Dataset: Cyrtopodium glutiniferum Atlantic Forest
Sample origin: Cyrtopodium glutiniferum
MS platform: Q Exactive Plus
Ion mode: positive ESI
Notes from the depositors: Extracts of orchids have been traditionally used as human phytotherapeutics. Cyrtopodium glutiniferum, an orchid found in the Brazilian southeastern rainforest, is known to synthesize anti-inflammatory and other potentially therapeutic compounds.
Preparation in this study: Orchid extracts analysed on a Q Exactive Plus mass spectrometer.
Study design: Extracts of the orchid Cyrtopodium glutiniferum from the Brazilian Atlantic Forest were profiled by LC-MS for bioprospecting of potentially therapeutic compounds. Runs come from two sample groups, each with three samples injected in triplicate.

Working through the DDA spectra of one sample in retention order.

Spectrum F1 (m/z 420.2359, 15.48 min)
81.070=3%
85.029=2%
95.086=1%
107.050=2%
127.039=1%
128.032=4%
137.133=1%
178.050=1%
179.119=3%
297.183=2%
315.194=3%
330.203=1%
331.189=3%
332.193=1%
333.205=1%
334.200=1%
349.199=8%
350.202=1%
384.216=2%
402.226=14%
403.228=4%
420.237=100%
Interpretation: Ion C21H35NNaO6+, likely [M+Na]+ of C21H35NO6; structure open.
Peak assignments: 420.237 C21H35NNaO6+ (precursor); 402.226 C21H33NNaO5+ (H2O lost); 334.200 C17H29NNaO4+ (C4H6O2 lost); 333.205 C18H30NaO4+ (C3H5NO2 lost); 331.189 C18H28NaO4+ (C3H7NO2 lost); 315.194 C18H28NaO3+; 297.183 C18H26NaO2+; 178.050 C9H8NO3+; 137.133 C10H17+; 128.032 C3H7NNaO3+; 127.039 C6H7O3+; 107.050 C7H7O+; 95.086 C7H11+; 85.029 C4H5O2+; 81.070 C6H9+

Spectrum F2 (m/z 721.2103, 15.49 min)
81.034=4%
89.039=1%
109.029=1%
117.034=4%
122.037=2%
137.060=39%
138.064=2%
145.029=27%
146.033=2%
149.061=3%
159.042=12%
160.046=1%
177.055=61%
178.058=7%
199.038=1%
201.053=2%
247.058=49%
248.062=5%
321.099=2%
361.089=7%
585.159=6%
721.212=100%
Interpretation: Ion C35H38NaO15+, likely [M+Na]+ of C35H38O15; structure open. Another ion of the same compound would help confirm this.
Peak assignments: 721.212 C35H38NaO15+ (precursor); 585.159 C27H30NaO13+; 247.058 C11H12NaO5+; 177.055 C10H9O3+; 159.042 C8H8NaO2+; 149.061 C9H9O2+; 145.029 C9H5O2+; 137.060 C8H9O2+; 117.034 C8H5O+; 81.034 C5H5O+

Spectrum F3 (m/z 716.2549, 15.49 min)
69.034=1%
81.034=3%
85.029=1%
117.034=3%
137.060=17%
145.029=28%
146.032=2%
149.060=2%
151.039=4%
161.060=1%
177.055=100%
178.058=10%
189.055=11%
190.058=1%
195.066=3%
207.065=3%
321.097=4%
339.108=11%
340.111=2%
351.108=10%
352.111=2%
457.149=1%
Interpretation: Ion C35H42NO15+, likely [M+NH4]+ of C35H38O15; structure open.
Peak assignments: 351.108 C17H19O8+; 339.108 C16H19O8+; 189.055 C11H9O3+; 177.055 C10H9O3+; 145.029 C9H5O2+; 137.060 C8H9O2+

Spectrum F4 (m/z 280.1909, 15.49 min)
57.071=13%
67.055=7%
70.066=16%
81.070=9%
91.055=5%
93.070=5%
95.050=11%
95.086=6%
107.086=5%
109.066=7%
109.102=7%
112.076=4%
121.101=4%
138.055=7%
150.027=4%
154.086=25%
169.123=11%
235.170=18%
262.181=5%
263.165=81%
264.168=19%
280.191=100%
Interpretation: Ion C16H26NO3+, likely [M+H]+ of C16H25NO3; structure open.
Ranked candidates for C16H25NO3 [M+H]+: CCCCCCCc1cc(O)c(C2CCCN2)c(=O)o1 (in silico), p=10%; CCCCCCCC1=CC(=O)C2C(=O)NCCCC2O1 (in silico), p=3%; other, p=87%
Peak assignments: 280.191 C16H26NO3+ (precursor); 263.165 C16H23O3+ (NH3 lost); 262.181 C16H24NO2+ (H2O lost); 235.170 C15H23O2+ (CH3NO lost); 169.123 C10H17O2+; 154.086 C8H12NO2+; 138.055 C7H8NO2+; 121.101 C9H13+; 112.076 C6H10NO+; 109.102 C8H13+; 109.066 C7H9O+; 107.086 C8H11+; 95.086 C7H11+; 95.050 C6H7O+; 93.070 C7H9+; 91.055 C7H7+; 81.070 C6H9+; 70.066 C4H8N+; 67.055 C5H7+; 57.071 C4H9+

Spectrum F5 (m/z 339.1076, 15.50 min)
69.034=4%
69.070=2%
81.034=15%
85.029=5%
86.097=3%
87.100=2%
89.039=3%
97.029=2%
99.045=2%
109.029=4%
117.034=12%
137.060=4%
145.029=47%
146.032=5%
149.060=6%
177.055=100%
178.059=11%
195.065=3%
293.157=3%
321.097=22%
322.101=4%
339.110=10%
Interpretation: Composition C16H19O8+; not identified further.
Peak assignments: 339.110 C16H19O8+ (precursor); 321.097 C16H17O7+ (H2O lost); 177.055 C10H9O3+; 149.060 C9H9O2+; 145.029 C9H5O2+; 137.060 C8H9O2+; 117.034 C8H5O+; 85.029 C4H5O2+; 81.034 C5H5O+; 69.034 C4H5O+

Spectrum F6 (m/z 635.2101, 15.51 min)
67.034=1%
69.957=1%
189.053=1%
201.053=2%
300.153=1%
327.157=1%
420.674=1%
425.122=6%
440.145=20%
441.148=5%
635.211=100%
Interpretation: Ion C32H36NaO12+, likely [M+Na]+ of C32H36O12; structure open.
Peak assignments: 635.211 C32H36NaO12+ (precursor); 440.145 C22H25NaO8+•; 425.122 C21H22NaO8+; 201.053 C10H10NaO3+; 189.053 C9H10NaO3+

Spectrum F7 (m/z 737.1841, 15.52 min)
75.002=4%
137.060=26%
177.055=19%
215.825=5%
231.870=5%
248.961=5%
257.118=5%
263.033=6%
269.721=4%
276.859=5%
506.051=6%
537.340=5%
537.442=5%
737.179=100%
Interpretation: Unknown.

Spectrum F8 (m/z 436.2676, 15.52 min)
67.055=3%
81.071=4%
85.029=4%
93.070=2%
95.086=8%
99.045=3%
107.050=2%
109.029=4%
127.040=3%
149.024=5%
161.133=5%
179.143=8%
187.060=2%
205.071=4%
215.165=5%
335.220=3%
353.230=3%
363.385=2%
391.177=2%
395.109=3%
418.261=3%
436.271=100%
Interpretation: Composition C22H39NNaO6+; not identified further. Another ion of the same compound would help confirm this.
Peak assignments: 436.271 C22H39NNaO6+ (precursor); 335.220 C18H32NaO4+; 215.165 C12H23O3+; 205.071 C8H13O6+; 187.060 C8H11O5+; 179.143 C12H19O+; 161.133 C12H17+; 149.024 C8H5O3+; 127.040 C6H7O3+; 109.029 C6H5O2+; 107.050 C7H7O+; 99.045 C5H7O2+; 95.086 C7H11+; 93.070 C7H9+; 85.029 C4H5O2+; 81.071 C6H9+; 67.055 C5H7+
